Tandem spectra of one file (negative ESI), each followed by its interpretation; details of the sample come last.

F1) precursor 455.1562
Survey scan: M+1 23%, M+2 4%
    57.0341:5 "C3H5O-"
    59.0134:9 "C2H3O2-"
    71.0134:24 "C3H3O2-"
    72.9926:12 "C2HO3-"
    85.0290:43 "C4H5O2-"
    89.0239:7 "C3H5O3-"
    95.0133:16 "C5H3O2-"
    107.0496:9 "C7H7O-"
    113.0238:100 "C5H5O3-"
    115.0030:8 "C4H3O4-"
    133.0135:16 "C4H5O5-"
    151.0393:59 "C8H7O3-"
    175.0240:26 "C6H7O6-"
    279.1225:11 "C15H19O5-"
Interpretation: Composition C21H27O11-; not identified further. Estimated probability 0.99. RT = 482 s Energy setting: 35.

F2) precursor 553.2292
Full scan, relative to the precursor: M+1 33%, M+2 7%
    71.0134:22 "C3H3O2-"
    75.0082:12 "C2H3O3-"
    85.0290:57 "C4H5O2-"
    87.0083:9 "C3H3O3-"
    95.0133:25 "C5H3O2-"
    99.0082:20 "C4H3O3-"
    113.0238:100 "C5H5O3-"
    167.0341:11 "C8H7O4-"
    175.0240:25 "C6H7O6-"
    182.0575:11 "C9H10O4-•"
    201.0875:8
    345.1694:32 "C20H25O5-"
    377.1951:16 "C21H29O6-"
    553.2284:11 "C27H37O12- precursor"
Interpretation: Likely formula C27H38O12 ([M-H]-, ion C27H37O12-). Estimated probability 0.96. RT = 484 s Energy setting: 35.

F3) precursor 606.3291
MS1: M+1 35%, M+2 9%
    71.0134:26 "C3H3O2-"
    72.9927:11 "C2HO3-"
    74.0243:100 "C2H4NO2-"
    75.0083:63 "C2H3O3-"
    85.0290:55 "C4H5O2-"
    87.0083:17 "C3H3O3-"
    99.0083:13 "C4H3O3-"
    113.0238:39 "C5H5O3-"
    362.7307:8
    405.1627:8
    409.1581:8
    430.2951:24 "C26H40NO4-"
    574.0961:8
    606.3272:99 "C32H48NO10- precursor"
Interpretation: Likely formula C32H49NO10 ([M-H]-, ion C32H48NO10-). Likely class: Steroids and steroid derivatives. Estimated probability 0.93. RT = 487 s Energy setting: 35.
Structure candidates for C32H49NO10 [M-H]-, most likely first: CC(CCC(=O)NCC(=O)O)C1CCC2C3CC=C4CC(OC5OC(C(=O)O)C(O)C(O)C5O)CCC4(C)C3CCC12C (in silico) 17%; other 83%

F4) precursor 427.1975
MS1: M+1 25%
    57.0341:31 "C3H5O-"
    59.0134:51 "C2H3O2-"
    68.9954:19
    71.0134:50 "C3H3O2-"
    72.9926:33 "C2HO3-"
    75.0083:94 "C2H3O3-"
    85.0290:97 "C4H5O2-"
    87.0082:42 "C3H3O3-"
    99.0083:16 "C4H3O3-"
    112.9848:22
    113.0238:100 "C5H5O3-"
    175.0240:19 "C6H7O6-"
    251.1644:51 "C15H23O3-"
    427.1955:50 "C21H31O9- precursor"
Interpretation: Likely formula C21H32O9 ([M-H]-, ion C21H31O9-). Estimated probability 0.92. RT = 488 s Energy setting: 35.

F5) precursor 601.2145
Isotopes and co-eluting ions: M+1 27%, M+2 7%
    71.0134:17 "C3H3O2-"
    72.9926:13 "C2HO3-"
    75.0083:8 "C2H3O3-"
    85.0290:18 "C4H5O2-"
    87.0083:5 "C3H3O3-"
    95.0133:7 "C5H3O2-"
    99.0082:7 "C4H3O3-"
    101.0239:5 "C4H5O3-"
    103.0031:5 "C3H3O4-"
    113.0238:46 "C5H5O3-"
    175.0240:10 "C6H7O6-"
    193.0345:28 "C6H9O7-"
    289.0557:6 "C11H13O9-"
    351.0554:100 "C12H15O12-"
Interpretation: Likely formula C27H38O15 ([M-H]-, ion C27H37O15-). Estimated probability 0.97. RT = 489 s Energy setting: 35.

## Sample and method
Organism or sample type: Homo sapiens
MS platform: Thermo Orbitrap Fusion Lumos Tribrid
Sample: material: bone marrow serum; clinical group: leukemia, long-term responder to CD19 CAR T therapy; time: day 28 after CAR T infusion; treatment: CD19 CAR T cell therapy; method: reversed-phase negative; outcome: Long-term responders
Project: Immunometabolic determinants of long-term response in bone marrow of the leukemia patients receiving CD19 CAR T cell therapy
